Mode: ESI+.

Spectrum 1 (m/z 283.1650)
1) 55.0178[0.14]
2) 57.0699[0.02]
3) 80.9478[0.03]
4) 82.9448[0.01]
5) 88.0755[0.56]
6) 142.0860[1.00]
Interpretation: Best ion formula, uncertain: C14H23N2O4+. (p = 0.74). RT 9.2 min.
Annotated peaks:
- 55.0178 = C3H3O+
- 88.0755 = C4H10NO+
- 142.0860 = C7H12NO2+

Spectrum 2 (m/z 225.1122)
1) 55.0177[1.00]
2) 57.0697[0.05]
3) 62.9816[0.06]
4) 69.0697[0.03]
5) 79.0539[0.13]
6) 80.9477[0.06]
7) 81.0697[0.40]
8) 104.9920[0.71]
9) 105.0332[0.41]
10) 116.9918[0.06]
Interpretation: Ion C12H17O4+, likely [M+H]+ of C12H16O4; structure open. (p = 0.96). RT 9.2 min.
Annotated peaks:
- 55.0177 = C3H3O+
- 57.0697 = C4H9+
- 79.0539 = C6H7+
- 81.0697 = C6H9+
- 105.0332 = C7H5O+

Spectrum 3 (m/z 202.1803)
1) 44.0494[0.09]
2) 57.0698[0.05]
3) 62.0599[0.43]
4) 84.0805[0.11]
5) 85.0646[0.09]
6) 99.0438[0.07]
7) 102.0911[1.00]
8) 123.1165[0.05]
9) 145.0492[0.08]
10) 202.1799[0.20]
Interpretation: [M+H]+, C11H23NO2, CC1(C)CC(O)CC(C)(C)N1CCO, 4-Hydroxy-1-(2-hydroxyethyl)-2,2,6,6-tetramethylpiperidine [level 2]. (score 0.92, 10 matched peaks). RT 8.9 min.
Annotated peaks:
- 44.0494 = C2H6N+
- 57.0698 = C4H9+
- 62.0599 = C2H8NO+
- 84.0805 = C5H10N+ tetrahydropyridinium (piperidine type)
- 85.0646 = C5H9O+
- 102.0911 = C5H12NO+
- 123.1165 = C9H15+
- 202.1799 = C11H24NO2+ (precursor)

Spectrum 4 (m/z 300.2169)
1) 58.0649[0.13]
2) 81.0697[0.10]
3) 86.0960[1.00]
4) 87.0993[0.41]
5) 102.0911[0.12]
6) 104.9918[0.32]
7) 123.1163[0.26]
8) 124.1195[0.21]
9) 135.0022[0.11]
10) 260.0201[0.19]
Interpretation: Composition C16H30NO4+; not identified further. (p = 0.92). RT 8.8 min.
Annotated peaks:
- 58.0649 = C3H8N+
- 81.0697 = C6H9+
- 86.0960 = C5H12N+
- 102.0911 = C5H12NO+
- 123.1163 = C9H15+

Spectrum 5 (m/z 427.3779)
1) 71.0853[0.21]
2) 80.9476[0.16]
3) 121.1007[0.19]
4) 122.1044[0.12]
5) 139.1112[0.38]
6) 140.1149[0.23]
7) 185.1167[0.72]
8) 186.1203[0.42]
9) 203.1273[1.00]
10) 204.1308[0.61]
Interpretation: Ion C26H51O4+, likely [M+H]+ of C26H50O4; structure open. Class: Fatty Acyls. (p = 0.99). RT 8.6 min.
Annotated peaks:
- 71.0853 = C5H11+
- 121.1007 = C9H13+
- 139.1112 = C9H15O+
- 185.1167 = C10H17O3+
- 203.1273 = C10H19O4+
Structure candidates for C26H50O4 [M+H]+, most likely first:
- 0.10 bis (2ethylhexyl) sebacate, CCCCC(CC)COC(=O)CCCCCCCCC(=O)OCC(CC)CCCC
- 0.10 Dioctyl sebacate, CCCCCCCCOC(=O)CCCCCCCCC(=O)OCCCCCCCC
- 0.03 bis(6-methylheptyl) decanedioate, CC(C)CCCCCOC(=O)CCCCCCCCC(=O)OCCCCCC(C)C
- 0.77 none of these

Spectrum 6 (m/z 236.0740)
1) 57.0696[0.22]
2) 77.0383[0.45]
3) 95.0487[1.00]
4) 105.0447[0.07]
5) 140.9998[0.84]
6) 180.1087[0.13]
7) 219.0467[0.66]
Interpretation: Diphenylsulfone, O=S(=O)(c1ccccc1)c1ccccc1 or a close isomer (C12H10O2S, [M+NH4]+). Class: Benzene and substituted derivatives. (p = 0.96). RT 8.9 min.
Annotated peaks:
- 57.0696 = C4H9+
- 77.0383 = C6H5+
- 95.0487 = C6H7O+
- 140.9998 = C6H5O2S+
- 219.0467 = C12H11O2S+
Structure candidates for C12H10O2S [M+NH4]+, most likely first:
- 0.48 Diphenylsulfone, O=S(=O)(c1ccccc1)c1ccccc1
- 0.52 none of these

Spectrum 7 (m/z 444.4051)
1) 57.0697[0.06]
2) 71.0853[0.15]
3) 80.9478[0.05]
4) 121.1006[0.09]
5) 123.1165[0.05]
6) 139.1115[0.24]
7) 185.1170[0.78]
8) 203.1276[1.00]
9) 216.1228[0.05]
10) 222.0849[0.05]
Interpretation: Ion C26H54NO4+, likely [M+NH4]+ of C26H50O4; structure open. (p = 0.95). RT 8.8 min.
Annotated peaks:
- 57.0697 = C4H9+
- 71.0853 = C5H11+
- 121.1006 = C9H13+
- 123.1165 = C9H15+
- 139.1115 = C9H15O+
- 185.1170 = C10H17O3+
- 203.1276 = C10H19O4+
Structure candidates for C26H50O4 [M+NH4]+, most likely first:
- 0.22 bis (2ethylhexyl) sebacate, CCCCC(CC)COC(=O)CCCCCCCCC(=O)OCC(CC)CCCC
- 0.08 Dioctyl sebacate, CCCCCCCCOC(=O)CCCCCCCCC(=O)OCCCCCCCC
- 0.70 none of these

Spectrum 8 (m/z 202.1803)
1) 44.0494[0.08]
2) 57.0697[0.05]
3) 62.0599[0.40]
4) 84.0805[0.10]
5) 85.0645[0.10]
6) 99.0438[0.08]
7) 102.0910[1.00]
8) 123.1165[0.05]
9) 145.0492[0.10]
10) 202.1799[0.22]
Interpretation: 4-Hydroxy-1-(2-hydroxyethyl)-2,2,6,6-tetramethylpiperidine, C11H23NO2, [M+H]+, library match (level 2). SMILES C1C(O)CC(C)(C)N(CCO)C1(C)C. RT 8.7 min.
Annotated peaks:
- 44.0494 = C2H6N+
- 57.0697 = C4H9+
- 62.0599 = C2H8NO+
- 84.0805 = C5H10N+ tetrahydropyridinium (piperidine type)
- 85.0645 = C5H9O+
- 102.0910 = C5H12NO+
- 123.1165 = C9H15+
- 202.1799 = C11H24NO2+ (precursor)

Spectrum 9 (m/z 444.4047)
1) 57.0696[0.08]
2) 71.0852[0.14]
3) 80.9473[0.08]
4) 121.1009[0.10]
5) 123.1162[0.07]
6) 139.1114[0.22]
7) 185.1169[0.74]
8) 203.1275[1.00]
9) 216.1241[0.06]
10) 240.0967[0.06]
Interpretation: Ion C26H54NO4+, likely [M+NH4]+ of C26H50O4; structure open. Class: Fatty Acyls. (p = 0.94). RT 9.0 min.
Annotated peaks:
- 57.0696 = C4H9+
- 71.0852 = C5H11+
- 121.1009 = C9H13+
- 123.1162 = C9H15+
- 139.1114 = C9H15O+
- 185.1169 = C10H17O3+
- 203.1275 = C10H19O4+
Structure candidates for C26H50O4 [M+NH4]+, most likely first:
- 0.22 bis (2ethylhexyl) sebacate, CCCCC(CC)COC(=O)CCCCCCCCC(=O)OCC(CC)CCCC
- 0.08 Dioctyl sebacate, CCCCCCCCOC(=O)CCCCCCCCC(=O)OCCCCCCCC
- 0.70 none of these

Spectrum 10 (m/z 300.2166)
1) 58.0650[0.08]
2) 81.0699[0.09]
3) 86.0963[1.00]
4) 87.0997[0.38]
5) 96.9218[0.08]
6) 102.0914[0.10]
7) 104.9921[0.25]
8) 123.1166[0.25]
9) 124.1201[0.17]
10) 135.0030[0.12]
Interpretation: Composition C16H30NO4+; not identified further. (p = 0.92). RT 9.1 min.
Annotated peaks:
- 58.0650 = C3H8N+
- 81.0699 = C6H9+
- 86.0963 = C5H12N+
- 102.0914 = C5H12NO+
- 123.1166 = C9H15+

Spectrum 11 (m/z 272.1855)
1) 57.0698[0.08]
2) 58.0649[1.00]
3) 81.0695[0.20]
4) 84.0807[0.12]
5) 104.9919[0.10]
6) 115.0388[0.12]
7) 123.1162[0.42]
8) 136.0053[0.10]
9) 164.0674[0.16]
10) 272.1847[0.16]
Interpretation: Ion C14H26NO4+, likely [M+H]+ of C14H25NO4; structure open. Class: Fatty Acyls. (p = 0.94). RT 9.0 min.
Annotated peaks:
- 57.0698 = C4H9+
- 58.0649 = C3H8N+
- 81.0695 = C6H9+
- 84.0807 = C5H10N+
- 115.0388 = C5H7O3+
- 123.1162 = C9H15+
- 272.1847 = C14H26NO4+ (precursor)
Structure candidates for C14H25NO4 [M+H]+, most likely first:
- 0.25 COC(=O)CCC(=O)OC1CC(C)(C)NC(C)(C)C1
- 0.23 CC1(C)CC(OC(=O)CCCC(=O)O)CC(C)(C)N1
- 0.04 CC(CC(=O)OC1CC(C)(C)NC(C)(C)C1)C(=O)O
- 0.48 none of these

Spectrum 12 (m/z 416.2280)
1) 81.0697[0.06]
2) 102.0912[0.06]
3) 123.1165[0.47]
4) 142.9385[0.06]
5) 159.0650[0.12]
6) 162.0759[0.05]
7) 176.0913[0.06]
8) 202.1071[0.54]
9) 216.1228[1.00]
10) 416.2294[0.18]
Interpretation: Ion C20H34NO8+, likely [M+H]+ of C20H33NO8; structure open. (p = 0.93). RT 8.8 min.
Annotated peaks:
- 81.0697 = C6H9+
- 102.0912 = C5H12NO+
- 123.1165 = C9H15+
- 159.0650 = C7H11O4+
- 162.0759 = C6H12NO4+
- 176.0913 = C7H14NO4+
- 202.1071 = C9H16NO4+
- 216.1228 = C10H18NO4+
- 416.2294 = C20H34NO8+ (precursor)

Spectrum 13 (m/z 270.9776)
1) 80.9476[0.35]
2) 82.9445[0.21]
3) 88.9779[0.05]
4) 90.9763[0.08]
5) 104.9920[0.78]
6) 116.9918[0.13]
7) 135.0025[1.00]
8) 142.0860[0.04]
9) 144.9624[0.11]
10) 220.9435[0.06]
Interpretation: Not annotated. RT 8.9 min.

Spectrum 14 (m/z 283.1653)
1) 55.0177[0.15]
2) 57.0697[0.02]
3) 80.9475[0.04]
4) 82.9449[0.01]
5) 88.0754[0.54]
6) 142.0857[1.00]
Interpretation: Best ion formula, uncertain: C14H23N2O4+. (p = 0.74). RT 8.7 min.
Annotated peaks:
- 55.0177 = C3H3O+
- 88.0754 = C4H10NO+
- 142.0857 = C7H12NO2+

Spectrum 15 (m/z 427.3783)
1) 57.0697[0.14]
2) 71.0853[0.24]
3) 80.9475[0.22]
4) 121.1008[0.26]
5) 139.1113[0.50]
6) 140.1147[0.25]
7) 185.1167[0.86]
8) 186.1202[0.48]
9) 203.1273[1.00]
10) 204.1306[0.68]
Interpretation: Ion C26H51O4+, likely [M+H]+ of C26H50O4; structure open. Class: Fatty Acyls. (p = 0.99). RT 8.8 min.
Annotated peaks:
- 57.0697 = C4H9+
- 71.0853 = C5H11+
- 121.1008 = C9H13+
- 139.1113 = C9H15O+
- 185.1167 = C10H17O3+
- 203.1273 = C10H19O4+
Structure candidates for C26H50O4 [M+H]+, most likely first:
- 0.10 bis (2ethylhexyl) sebacate, CCCCC(CC)COC(=O)CCCCCCCCC(=O)OCC(CC)CCCC
- 0.10 Dioctyl sebacate, CCCCCCCCOC(=O)CCCCCCCCC(=O)OCCCCCCCC
- 0.03 bis(6-methylheptyl) decanedioate, CC(C)CCCCCOC(=O)CCCCCCCCC(=O)OCCCCCC(C)C
- 0.77 none of these

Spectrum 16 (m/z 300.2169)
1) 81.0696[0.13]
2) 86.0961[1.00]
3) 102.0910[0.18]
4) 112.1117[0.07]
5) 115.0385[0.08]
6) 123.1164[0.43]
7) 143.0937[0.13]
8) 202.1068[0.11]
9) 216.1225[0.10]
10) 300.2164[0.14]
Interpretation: Best ion formula, uncertain: C16H30NO4+. (p = 0.78). RT 8.8 min.
Annotated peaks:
- 81.0696 = C6H9+
- 86.0961 = C5H12N+
- 102.0910 = C5H12NO+
- 112.1117 = C7H14N+
- 115.0385 = C5H7O3+
- 123.1164 = C9H15+
- 202.1068 = C9H16NO4+
- 216.1225 = C10H18NO4+
- 300.2164 = C16H30NO4+ (precursor)

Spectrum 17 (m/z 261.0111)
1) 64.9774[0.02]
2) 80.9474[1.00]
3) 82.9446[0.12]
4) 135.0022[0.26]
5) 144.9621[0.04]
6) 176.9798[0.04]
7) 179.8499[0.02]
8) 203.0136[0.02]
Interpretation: No annotation. RT 9.2 min.

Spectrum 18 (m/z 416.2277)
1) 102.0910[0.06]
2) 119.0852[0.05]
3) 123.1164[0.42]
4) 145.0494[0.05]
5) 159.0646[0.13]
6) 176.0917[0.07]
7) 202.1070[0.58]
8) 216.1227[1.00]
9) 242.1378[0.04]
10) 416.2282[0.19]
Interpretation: Composition C20H34NO8+; not identified further. (p = 0.96). RT 8.7 min.
Annotated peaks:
- 102.0910 = C5H12NO+
- 119.0852 = C9H11+
- 123.1164 = C9H15+
- 145.0494 = C6H9O4+
- 159.0646 = C7H11O4+
- 176.0917 = C7H14NO4+
- 202.1070 = C9H16NO4+
- 216.1227 = C10H18NO4+
- 416.2282 = C20H34NO8+ (precursor)

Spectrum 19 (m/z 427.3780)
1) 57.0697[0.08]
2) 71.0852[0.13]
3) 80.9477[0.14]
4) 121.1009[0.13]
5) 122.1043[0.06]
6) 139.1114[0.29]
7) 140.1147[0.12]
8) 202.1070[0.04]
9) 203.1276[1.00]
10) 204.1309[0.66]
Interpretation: Ion C26H51O4+, likely [M+H]+ of C26H50O4; structure open. (p = 0.98). RT 9.0 min.
Annotated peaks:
- 57.0697 = C4H9+
- 71.0852 = C5H11+
- 121.1009 = C9H13+
- 139.1114 = C9H15O+
- 203.1276 = C10H19O4+
Structure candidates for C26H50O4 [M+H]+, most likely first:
- 0.30 bis (2ethylhexyl) sebacate, CCCCC(CC)COC(=O)CCCCCCCCC(=O)OCC(CC)CCCC
- 0.18 Dioctyl sebacate, CCCCCCCCOC(=O)CCCCCCCCC(=O)OCCCCCCCC
- 0.05 bis(6-methylheptyl) decanedioate, CC(C)CCCCCOC(=O)CCCCCCCCC(=O)OCCCCCC(C)C
- 0.04 bis(2-ethylhexyl) 2-ethyloctanedioate, CCCCC(CC)COC(=O)CCCCCC(CC)C(=O)OCC(CC)CCCC
- 0.43 none of these

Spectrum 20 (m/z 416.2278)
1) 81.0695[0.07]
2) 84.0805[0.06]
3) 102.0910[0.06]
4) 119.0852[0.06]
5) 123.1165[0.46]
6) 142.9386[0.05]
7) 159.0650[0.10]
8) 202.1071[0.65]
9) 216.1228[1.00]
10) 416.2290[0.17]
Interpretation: Ion C20H34NO8+, likely [M+H]+ of C20H33NO8; structure open. (p = 0.91). RT 9.0 min.
Annotated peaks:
- 81.0695 = C6H9+
- 84.0805 = C5H10N+
- 102.0910 = C5H12NO+
- 119.0852 = C9H11+
- 123.1165 = C9H15+
- 159.0650 = C7H11O4+
- 202.1071 = C9H16NO4+
- 216.1228 = C10H18NO4+
- 416.2290 = C20H34NO8+ (precursor)
Structure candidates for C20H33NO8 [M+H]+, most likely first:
- 0.21 COC(=O)CCC(=O)OC1CC(C)(C)N(CCOC(=O)CCC(=O)O)C(C)(C)C1 (in silico)
- 0.79 none of these

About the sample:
Sample origin: Homo sapiens
Acquired on: Orbitrap Eclipse
Study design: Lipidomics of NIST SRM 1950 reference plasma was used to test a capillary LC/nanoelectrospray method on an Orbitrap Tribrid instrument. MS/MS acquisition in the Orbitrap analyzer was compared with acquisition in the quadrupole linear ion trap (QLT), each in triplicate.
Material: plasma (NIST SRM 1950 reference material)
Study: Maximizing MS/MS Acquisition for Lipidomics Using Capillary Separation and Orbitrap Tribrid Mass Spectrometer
